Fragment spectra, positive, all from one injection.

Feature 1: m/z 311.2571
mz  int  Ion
67.0545  5171  C5H7+
69.0700  2537  C5H9+
71.0494  2322  C4H7O+
81.0699  8936  C6H9+
93.0697  2700  C7H9+
95.0854  10000  C7H11+
107.0851  2417  C8H11+
109.1011  4868  C8H13+
121.1009  3208  C9H13+
123.1164  2534  C9H15+
135.1168  2559  C10H15+
261.2215  2281  C18H29O+ (loss of CH6O2)
279.2314  4626  C18H31O2+ (loss of CH4O)
311.2584  2734  C19H35O3+ precursor
Interpretation: Composition C19H35O3+; not identified further. Likely class: Fatty Acyls. It comes off at 6.2 min.

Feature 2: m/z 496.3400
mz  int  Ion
60.0811  513  C3H10N+
86.0964  1929  C5H12N+
104.1068  8965  C5H14NO+
124.9997  768  C2H6O4P+
184.0731  10000  C5H15NO4P+
185.0769  275
313.2721  301
478.3271  525  C24H49NO6P+ (loss of H2O)
496.3399  1091  C24H51NO7P+ precursor
Interpretation: lysophosphatidylcholine; LPC 16:0; C24H50NO7P; [M+H]+. It comes off at 6.3 min.

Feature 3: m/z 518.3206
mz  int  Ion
86.0964  1689  C5H12N+
104.1068  10000  C5H14NO+
105.1099  207
146.9816  1613  C2H5NaO4P+
313.2723  614  C19H37O3+
459.2478  4585  C21H41NaO7P+ (loss of C3H9N)
460.2523  265
518.3189  999  C24H50NNaO7P+ precursor
Interpretation: LPC 16:0, C24H50NO7P, [M+Na]+ (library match). Compound class: lysophosphatidylcholine. It comes off at 6.3 min.

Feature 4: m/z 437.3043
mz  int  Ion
95.0853  1816  C7H11+
107.0854  1428  C8H11+
109.1010  1255  C8H13+
119.0853  1329  C9H11+
121.1013  1309  C9H13+
145.1012  3174  C11H13+
149.1321  2058  C11H17+
163.1478  1816  C12H19+
173.1323  1241  C13H17+
187.1479  10000  C14H19+
199.1483  1459  C15H19+
201.1631  1854  C15H21+
419.2924  2118  C29H39O2+ (loss of H2O)
437.3020  5508  C29H41O3+ precursor
Interpretation: Composition C29H41O3+; not identified further. It comes off at 6.3 min.

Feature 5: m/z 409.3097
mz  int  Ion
95.0854  2119  C7H11+
107.0855  2502  C8H11+
109.1010  2029  C8H13+
119.0854  1810  C9H11+
121.1010  1952  C9H13+
133.1011  1492  C10H13+
145.1010  1647  C11H13+
147.1165  1737  C11H15+
149.1324  3347  C11H17+
173.1323  4053  C13H17+
187.1481  2216  C14H19+
201.1635  2028  C15H21+
391.2981  1782  C28H39O+ (loss of H2O)
409.3088  10000  C28H41O2+ precursor
Interpretation: Composition C28H41O2+; not identified further. It comes off at 6.3 min.

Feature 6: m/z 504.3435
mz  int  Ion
60.0811  873  C3H10N+
86.0964  5269  C5H12N+
104.1068  10000  C5H14NO+
124.9996  2910  C2H6O4P+
181.0260  1548  C5H10O5P+
184.0730  3596  C5H15NO4P+
240.0991  812  C8H19NO5P+
504.3441  5293  C26H51NO6P+ precursor
Interpretation: C26H51NO6P+; most likely C26H50NO6P as [M+H]+. No structure assigned. Likely class: Glycerophospholipids. It comes off at 6.2 min.

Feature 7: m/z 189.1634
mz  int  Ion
81.0701  1406  C6H9+
91.0539  1047  C7H7+ (loss of C7H14)
93.0698  443  C7H9+ (loss of C7H12)
95.0854  2512  C7H11+ (loss of C7H10)
105.0698  1724  C8H9+ (loss of C6H12)
107.0852  1298  C8H11+ (loss of C6H10)
109.1008  689  C8H13+ (loss of C6H8)
119.0854  4360  C9H11+ (loss of C5H10)
133.1009  6162  C10H13+ (loss of C4H8)
147.1167  2515  C11H15+ (loss of C3H6)
149.0230  1074
161.1327  1353  C12H17+ (loss of C2H4)
174.1038  461
189.1634  10000  C14H21+ precursor
Interpretation: Composition C14H21+; not identified further. It comes off at 6.3 min.

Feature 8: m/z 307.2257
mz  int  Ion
67.0547  1558  C5H7+
69.0702  1594  C5H9+
81.0699  3188  C6H9+
83.0856  2710  C6H11+
91.0543  1516  C7H7+
93.0699  1626  C7H9+
95.0491  1553  C6H7O+
95.0856  2106  C7H11+
105.0699  1720  C8H9+
107.0855  1808  C8H11+
119.0856  2230  C9H11+
133.1010  1954  C10H13+
275.2003  3542  C18H27O2+ (loss of CH4O)
307.2259  10000  C19H31O3+ precursor
Interpretation: Composition C19H31O3+; not identified further. It comes off at 6.4 min.

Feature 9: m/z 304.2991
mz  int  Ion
58.0655  1722  C3H8N+
81.0697  352  C6H9+
91.0542  6445  C7H7+
93.0700  635  C7H9+
97.1009  332  C7H13+
107.0853  643  C8H11+
109.1012  397  C8H13+
119.0851  447  C9H11+
121.1008  379  C9H13+
123.0438  363
145.1018  340  C11H13+
149.1321  430  C11H17+
212.2368  3157  C14H30N+ (loss of C7H8)
304.2987  10000  C21H38N+ precursor
Interpretation: Composition C21H38N+; not identified further. Likely class: Benzene and substituted derivatives. It comes off at 6.3 min.

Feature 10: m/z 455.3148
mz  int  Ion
107.0854  3826  C8H11+
119.0853  2700  C9H11+
121.1009  2615  C9H13+
135.1167  3079  C10H15+
145.1010  4836  C11H13+
149.1323  4087  C11H17+
159.1168  2954  C12H15+
163.1481  2886  C12H19+
173.1321  3347  C13H17+
187.1479  7822  C14H19+
189.1635  2891  C14H21+
201.1634  7056  C15H21+
203.1793  2725  C15H23+
455.3150  10000  C29H43O4+ precursor
Interpretation: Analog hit: Asiatic Acid | CC1CCC2(C(=O)O)CCC3(C)C(=CCC4C5(C)CC(O)C(O)C(C)(CO)C5CCC43C)C2C1C | [M+H-H2O]+ | delta -16.0313 | -CH4. (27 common, 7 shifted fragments) Ion formula C29H43O4+. Treat the relationship as a lead only. It comes off at 6.3 min.

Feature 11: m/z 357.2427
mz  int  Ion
81.0700  2219  C6H9+
93.0699  2139  C7H9+
95.0855  3274  C7H11+
107.0854  3723  C8H11+
109.1010  4688  C8H13+
121.1010  10000  C9H13+
135.1171  1233  C10H15+
147.1161  1713  C11H15+
159.1166  1226  C12H15+
161.1324  2017  C12H17+
231.1384  2971  C15H19O2+
335.1905  1277
339.2318  2483  C23H31O2+ (loss of H2O)
357.2422  2428  C23H33O3+ precursor
Interpretation: Composition C23H33O3+; not identified further. It comes off at 6.4 min.

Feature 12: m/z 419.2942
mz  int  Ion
81.0701  591  C6H9+
119.0852  613  C9H11+
133.1011  632  C10H13+
145.1010  2661  C11H13+
159.1167  1956  C12H15+
171.1168  1273  C13H15+
173.1328  570  C13H17+
183.1171  478  C14H15+
187.1480  10000  C14H19+
199.1478  1438  C15H19+
201.1642  2507  C15H21+
233.1541  493  C15H21O2+
245.1538  1221  C16H21O2+
419.2915  4636  C29H39O2+ precursor
Interpretation: Ion formula probably C29H39O2+. Another ion of the same compound would help confirm this. It comes off at 6.3 min.

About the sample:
Sample origin: Mus musculus
MS platform: Q Exactive
Extract: methanol-water (1:1)
Treatment: BBS (control)
Strain: C57BL/6N
Method: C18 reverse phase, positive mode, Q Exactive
Latitude and longitude as deposited: 42.06 N, 87.67 W
Sleep: sleep deprivation
Material: stool
Time: pre sleep deprivation
Project: ONR Primary - Stool
